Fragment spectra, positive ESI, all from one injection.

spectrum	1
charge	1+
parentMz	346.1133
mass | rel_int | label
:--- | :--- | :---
123.8781 | 43 | 
148.0393 | 294 | C8H6NO2+
166.0500 | 708 | C8H8NO3+
167.1634 | 44 | 
178.8207 | 44 | 
184.0607 | 1000 | C8H10NO4+
216.7497 | 391 | 
290.7191 | 42 | 
300.9651 | 99 | 
346.1157 | 91 | C14H20NO9+ precursor
Annotation: Ion C14H20NO9+, likely [M+H]+ of C14H19NO9; structure open. Eluted at 4.5 min. CE 40.

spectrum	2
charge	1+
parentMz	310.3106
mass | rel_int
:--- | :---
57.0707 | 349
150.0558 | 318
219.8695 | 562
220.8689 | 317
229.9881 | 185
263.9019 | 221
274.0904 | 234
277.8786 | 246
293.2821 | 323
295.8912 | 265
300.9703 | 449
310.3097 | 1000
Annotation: No annotation. Eluted at 4.5 min. CE 40.

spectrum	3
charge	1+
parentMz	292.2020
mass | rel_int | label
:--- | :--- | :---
55.9351 | 35 | 
72.0814 | 396 | C4H10N+
84.0813 | 22 | 
91.0546 | 28 | 
112.1123 | 47 | C7H14N+
119.0493 | 120 | C8H7O+
129.1387 | 35 | 
146.1649 | 28 | 
147.0440 | 1000 | C9H7O2+
148.0474 | 45 | 
204.1021 | 644 | C12H14NO2+ (C4H12N2 lost)
205.1058 | 38 | 
218.1182 | 35 | 
219.7686 | 59 | 
221.1282 | 69 | C12H17N2O2+ (C4H9N lost)
261.8893 | 59 | 
275.1751 | 320 | 
276.1782 | 32 | 
277.9209 | 42 | 
292.2017 | 662 | C16H26N3O2+ precursor
Annotation: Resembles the [M+H]+ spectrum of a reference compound (NCCCCNCCCNC(=O)C=Cc1ccccc1, m/z 276.2070); the precursor differs by +O. Likely C16H25N3O2, observed as [M+H]+. Probably an extra oxygen (hydroxylated or oxidized form); the site is not known. The formula is firmer than the structure. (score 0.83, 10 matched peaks). Eluted at 4.7 min. CE 40.

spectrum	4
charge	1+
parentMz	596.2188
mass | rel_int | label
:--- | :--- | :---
53.0391 | 27 | 
57.0341 | 30 | 
61.0290 | 49 | C2H5O2+
69.0342 | 117 | C4H5O+
81.0342 | 37 | 
85.0289 | 713 | C4H5O2+
91.0394 | 24 | 
97.0288 | 228 | C5H5O2+
99.0441 | 27 | 
103.0387 | 35 | 
106.0658 | 54 | C7H8N+
109.0285 | 75 | C6H5O2+
109.0523 | 23 | 
110.0604 | 1000 | C6H8NO+
122.0599 | 55 | C7H8NO+
127.0391 | 180 | C6H7O3+
134.0604 | 165 | C8H8NO+
145.0493 | 270 | C6H9O4+
146.0606 | 27 | 
152.0702 | 135 | C8H10NO2+
163.0602 | 84 | C6H11O5+
176.0712 | 106 | C10H10NO2+
215.1070 | 151 | C14H15O2+
215.1333 | 161 | 
218.0822 | 39 | 
236.0909 | 130 | 
254.1028 | 141 | C12H16NO5+
272.1127 | 335 | C12H18NO6+
284.9222 | 24 | 
300.9541 | 74 | 
325.1124 | 28 | 
398.1441 | 32 | 
416.1549 | 47 | C18H26NO10+
434.1654 | 217 | C18H28NO11+
557.6406 | 26 | 
596.2194 | 132 | C24H38NO16+ precursor
Annotation: Ion C24H38NO16+, likely [M+H]+ of C24H37NO16; structure open. Eluted at 4.7 min. CE 40.

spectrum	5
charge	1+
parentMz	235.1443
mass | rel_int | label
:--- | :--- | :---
55.9350 | 31 | 
58.0657 | 45 | C3H8N+
72.0814 | 277 | C4H10N+
72.9376 | 47 | 
84.9601 | 39 | 
86.0969 | 1000 | C5H12N+
88.0760 | 55 | C4H10NO+
90.9481 | 28 | 
118.0863 | 43 | C5H12NO2+
146.0603 | 63 | C9H8NO+ (C4H11NO lost)
148.0761 | 33 | 
156.8900 | 30 | 
158.9736 | 22 | 
160.0754 | 163 | C10H10NO+ (C3H9NO lost)
174.9010 | 51 | 
176.0714 | 24 | 
176.9837 | 27 | 
179.1085 | 20 | 
189.1029 | 23 | 
192.9115 | 75 | 
202.8953 | 60 | 
208.8838 | 34 | 
217.0984 | 24 | 
220.8843 | 34 | 
220.9064 | 139 | 
235.1441 | 684 | C13H19N2O2+ precursor
Annotation: Composition C13H19N2O2+; not identified further. Another ion of the same compound would help confirm this. Eluted at 4.5 min. CE 40.

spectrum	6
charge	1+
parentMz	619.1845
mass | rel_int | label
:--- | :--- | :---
185.0432 | 11 | C6H10NaO5+
201.0383 | 12 | C6H10NaO6+
218.0581 | 21 | C12H10O4+•
300.9546 | 6 | 
305.0844 | 7 | C10H18NaO9+
319.1012 | 7 | C11H20NaO9+
329.0855 | 9 | C12H18NaO9+
347.0944 | 41 | 
363.0889 | 19 | 
365.1061 | 48 | C12H22NaO11+
407.1162 | 6 | C14H24NaO12+
421.1299 | 20 | 
457.1324 | 34 | C18H26NaO12+
493.1529 | 16 | C18H30NaO14+
509.1497 | 37 | C18H30NaO15+
619.1841 | 1000 | C24H36NaO17+ precursor
Annotation: Ion C24H36NaO17+, likely [M+Na]+ of C24H36O17; structure open. Eluted at 4.7 min. CE 40.
Candidates for C24H36O17 [M+Na]+, with the chance of each: OCC1OC(OCC2OC(OCC3OC(Oc4ccc(O)cc4)C(O)C(O)C3O)C(O)C(O)C2O)C(O)C(O)C1O 0.17; OCC1OC(OC2C(CO)OC(OCC3OC(Oc4ccc(O)cc4)C(O)C(O)C3O)C(O)C2O)C(O)C(O)C1O (in silico) 0.08; something else 0.75

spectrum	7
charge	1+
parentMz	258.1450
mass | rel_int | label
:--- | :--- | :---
55.9352 | 23 | 
74.0242 | 47 | C2H4NO2+
84.0450 | 216 | C4H6NO+
84.0814 | 515 | C5H10N+
84.9603 | 31 | 
86.0969 | 23 | 
97.0287 | 34 | 
104.1071 | 76 | C5H14NO+
124.0392 | 24 | 
127.0502 | 60 | C5H7N2O2+
129.1024 | 1000 | C6H13N2O+
130.0498 | 96 | C5H8NO3+
130.0865 | 35 | 
130.1056 | 29 | 
140.0681 | 31 | 
164.1073 | 24 | 
195.1118 | 35 | 
202.9118 | 28 | 
210.1118 | 34 | 
212.1293 | 25 | 
240.1338 | 36 | 
248.9418 | 26 | 
258.1412 | 124 | 
Annotation: Best ion formula, uncertain: C11H20N3O4+. Eluted at 4.6 min. CE 40.

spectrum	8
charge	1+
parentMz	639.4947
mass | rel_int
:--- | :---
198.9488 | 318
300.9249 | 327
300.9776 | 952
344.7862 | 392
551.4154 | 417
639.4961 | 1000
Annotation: No annotation. Eluted at 4.3 min. CE 40.

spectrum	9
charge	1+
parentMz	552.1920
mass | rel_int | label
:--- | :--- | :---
69.0342 | 59 | C4H5O+
78.0343 | 29 | 
81.0341 | 52 | C5H5O+
85.0290 | 96 | C4H5O2+
97.0291 | 28 | 
106.0291 | 264 | C6H4NO+
109.0286 | 87 | C6H5O2+
124.0395 | 1000 | C6H6NO2+
127.0389 | 43 | C6H7O3+
208.1111 | 22 | 
216.1674 | 82 | 
216.1941 | 132 | 
217.7698 | 21 | 
232.0592 | 23 | 
250.0699 | 105 | 
268.0816 | 804 | C12H14NO6+
300.9726 | 51 | 
390.1386 | 297 | 
430.1355 | 48 | C18H24NO11+
Annotation: Composition C22H34NO15+; not identified further. Eluted at 4.8 min. CE 40.

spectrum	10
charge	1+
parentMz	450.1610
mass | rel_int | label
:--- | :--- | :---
69.0342 | 83 | C4H5O+
70.0660 | 32 | 
78.0343 | 85 | C5H4N+
81.0340 | 100 | C5H5O+
85.0288 | 69 | C4H5O2+
97.0285 | 51 | C5H5O2+
99.0447 | 37 | 
106.0291 | 436 | C6H4NO+
107.9693 | 26 | 
109.0290 | 88 | C6H5O2+
124.0395 | 1000 | C6H6NO2+
125.0427 | 35 | 
127.0390 | 61 | C6H7O3+
147.0646 | 33 | 
183.0690 | 26 | 
217.1573 | 240 | 
250.0718 | 126 | 
263.3163 | 25 | 
268.0484 | 25 | 
268.0816 | 832 | C12H14NO6+
269.0858 | 41 | 
273.7398 | 25 | 
300.9741 | 53 | 
306.7088 | 29 | 
450.1642 | 461 | C18H28NO12+ precursor
Annotation: Ion C18H28NO12+, likely [M+H]+ of C18H27NO12; structure open. Class: Fatty Acyls. Eluted at 4.7 min. CE 40.
Candidates for C18H27NO12 [M+H]+, with the chance of each: O=C(OCC1OC(OCC(O)C(O)C(O)C(O)CO)C(O)C(O)C1O)c1cccnc1 (in silico) 0.10; O=C(OCC1OC(OC(C(O)CO)C(O)C(O)CO)C(O)C(O)C1O)c1cccnc1 (in silico) 0.08; something else 0.82

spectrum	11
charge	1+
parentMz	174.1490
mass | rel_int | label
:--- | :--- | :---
58.0659 | 88 | C3H8N+
59.0737 | 71 | 
60.0815 | 198 | C3H10N+
69.0705 | 36 | C5H9+
73.0654 | 19 | C4H9O+
84.9603 | 25 | 
97.0650 | 5 | 
129.1025 | 17 | 
147.0440 | 8 | 
160.0141 | 20 | 
161.0095 | 9 | 
174.1487 | 1000 | C9H20NO2+ precursor
Annotation: Composition C9H20NO2+; not identified further. Class: Carboxylic acids and derivatives. Eluted at 4.7 min. CE 40.

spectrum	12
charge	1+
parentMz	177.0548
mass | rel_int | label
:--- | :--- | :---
84.9603 | 58 | 
89.0390 | 8 | 
91.0547 | 18 | C7H7+ (C3H2O3 lost)
103.0547 | 10 | 
114.9844 | 11 | 
117.0337 | 15 | C8H5O+ (C2H4O2 lost)
119.0493 | 19 | C8H7O+ (C2H2O2 lost)
121.0650 | 24 | C8H9O+ (C2O2 lost)
130.9792 | 19 | 
131.0495 | 10 | 
132.0441 | 8 | 
132.0808 | 15 | 
134.0364 | 83 | C8H6O2+•
145.0279 | 25 | C9H5O2+ (CH4O lost)
148.9906 | 8 | 
149.0123 | 10 | 
149.0599 | 27 | C9H9O2+ (CO lost)
160.0758 | 94 | 
162.0311 | 347 | C9H6O3+•
163.0358 | 14 | 
177.0545 | 1000 | C10H9O3+ precursor
Annotation: Composition C10H9O3+; not identified further. Eluted at 4.8 min. CE 40.

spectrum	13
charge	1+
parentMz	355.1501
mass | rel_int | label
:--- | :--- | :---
85.0289 | 54 | C4H5O2+
130.0653 | 40 | 
158.0604 | 86 | C10H8NO+
176.0706 | 1000 | C10H10NO2+
177.0742 | 65 | 
193.0974 | 310 | C10H13N2O2+
196.9537 | 29 | 
211.9756 | 57 | 
217.8043 | 69 | 
253.9867 | 30 | 
338.1251 | 42 | C16H20NO7+ (NH3 lost)
355.1517 | 115 | C16H23N2O7+ precursor
Annotation: Ion C16H23N2O7+, likely [M+H]+ of C16H22N2O7; structure open. Eluted at 4.7 min. CE 40.

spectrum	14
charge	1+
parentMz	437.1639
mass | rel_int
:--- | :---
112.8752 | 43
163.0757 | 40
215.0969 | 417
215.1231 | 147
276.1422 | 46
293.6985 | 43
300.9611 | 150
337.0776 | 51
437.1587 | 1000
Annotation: Unassigned. Eluted at 4.6 min. CE 40.

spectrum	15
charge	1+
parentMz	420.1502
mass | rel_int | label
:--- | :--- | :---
59.9955 | 31 | 
65.8899 | 37 | 
69.0340 | 93 | C4H5O+
78.0344 | 78 | C5H4N+
81.0339 | 118 | C5H5O+
85.0288 | 72 | C4H5O2+
97.0288 | 43 | C5H5O2+
99.0452 | 42 | C5H7O2+
106.0290 | 433 | C6H4NO+
109.0287 | 93 | C6H5O2+
124.0394 | 1000 | C6H6NO2+
127.0387 | 42 | C6H7O3+
161.0704 | 34 | 
199.2344 | 33 | 
214.1551 | 550 | 
245.1001 | 70 | 
250.0711 | 149 | 
258.0961 | 37 | 
268.0815 | 750 | C12H14NO6+
269.0873 | 41 | 
300.9732 | 138 | 
420.1494 | 277 | C17H26NO11+ precursor
Annotation: Ion C17H26NO11+, likely [M+H]+ of C17H25NO11; structure open. Class: Fatty Acyls. Eluted at 4.7 min. CE 40.
Candidates for C17H25NO11 [M+H]+, with the chance of each: O=C(OCC1OC(OCC(O)C(O)C(O)CO)C(O)C(O)C1O)c1cccnc1 (in silico) 0.16; O=C(OCC1OC(OC(C(O)CO)C(O)CO)C(O)C(O)C1O)c1cccnc1 (in silico) 0.03; O=C(OCC1OC(OC(CO)C(O)C(O)CO)C(O)C(O)C1O)c1cccnc1 (in silico) 0.03; something else 0.78

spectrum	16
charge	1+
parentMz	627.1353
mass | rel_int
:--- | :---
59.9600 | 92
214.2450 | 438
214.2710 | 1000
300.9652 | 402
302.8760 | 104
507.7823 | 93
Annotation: No confident match or formula. Eluted at 4.6 min. CE 40.

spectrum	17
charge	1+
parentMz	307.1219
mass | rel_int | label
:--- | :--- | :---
70.0658 | 29 | 
72.0812 | 30 | 
76.0221 | 52 | C2H6NS+
81.0455 | 38 | 
81.0696 | 23 | 
84.0445 | 41 | C4H6NO+
84.0811 | 28 | 
84.9606 | 33 | 
85.0288 | 62 | C4H5O2+
86.0969 | 37 | 
86.1102 | 26 | 
97.0285 | 104 | C5H5O2+
99.0444 | 33 | 
103.0393 | 51 | 
109.0288 | 28 | 
122.0715 | 857 | C6H8N3+
127.0390 | 85 | 
127.0976 | 70 | C5H11N4+
139.0387 | 58 | 
140.0684 | 23 | 
144.0478 | 459 | C6H10NOS+
145.0509 | 28 | 
158.9739 | 30 | 
164.0821 | 1000 | C8H10N3O+
165.0851 | 36 | 
175.0229 | 555 | 
179.0488 | 43 | 
181.1261 | 24 | 
234.9904 | 79 | 
244.1183 | 112 | 
262.1285 | 64 | 
272.1141 | 52 | 
289.1289 | 70 | 
290.1245 | 93 | 
300.9630 | 57 | 
307.1240 | 171 | C14H19N4O2S+ precursor
Annotation: Ion C14H19N4O2S+, likely [M]+ of C14H19N4O2S; structure open. Eluted at 4.7 min. CE 40.
Candidates for C14H19N4O2S [M]+, with the chance of each: CC(=O)Nc1nc(C)ncc1C[n+]1csc(CCO)c1C (in silico) 0.20; CC(=O)OCCc1sc[n+](Cc2cnc(C)nc2N)c1C 0.09; CC(=O)Nc1ccc(C[n+]2csc(CCO)c2C)c(N)n1 0.03; something else 0.68

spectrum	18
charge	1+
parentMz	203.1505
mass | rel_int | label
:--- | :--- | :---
55.0550 | 20 | 
72.0814 | 54 | C4H10N+
73.0653 | 37 | 
84.0814 | 48 | 
86.0969 | 57 | 
90.0554 | 38 | 
102.0554 | 204 | C4H8NO2+
115.0870 | 30 | C5H11N2O+ (C3H8N2O lost)
143.1180 | 462 | C7H15N2O+ (CH4N2O lost)
144.1019 | 827 | C7H14NO2+ (CH5N3 lost)
154.0977 | 34 | 
157.0766 | 19 | 
158.1179 | 34 | 
161.1283 | 47 | C7H17N2O2+ (CH2N2 lost)
186.1240 | 143 | C8H16N3O2+ (NH3 lost)
189.0035 | 41 | 
203.1505 | 1000 | C8H19N4O2+ precursor
Annotation: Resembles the [M+H]+ spectrum of a known compound (C=CC(=O)NCCCCN=C(N)N, m/z 185.1397); the precursor differs by +H2O. That gives C8H19N4O2+. Most simply water added: a hydrated form, or a less dehydrated ion of the same compound, position undetermined. The formula is firmer than the structure. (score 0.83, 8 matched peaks). Eluted at 4.7 min. CE 40.

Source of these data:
Organism: Triticum aestivum
MS platform: Thermo Q Exactive HF-X Orbitrap
This injection: extract: 80% methanol; material: grain; method: positive polarity, C18; strain: Zhoumai 22; sample source: wheat grains; chromatography: Reversed phase; Thermo Hypersil GOLD C18 (100 x 2.1mm, 1.9um)
Title: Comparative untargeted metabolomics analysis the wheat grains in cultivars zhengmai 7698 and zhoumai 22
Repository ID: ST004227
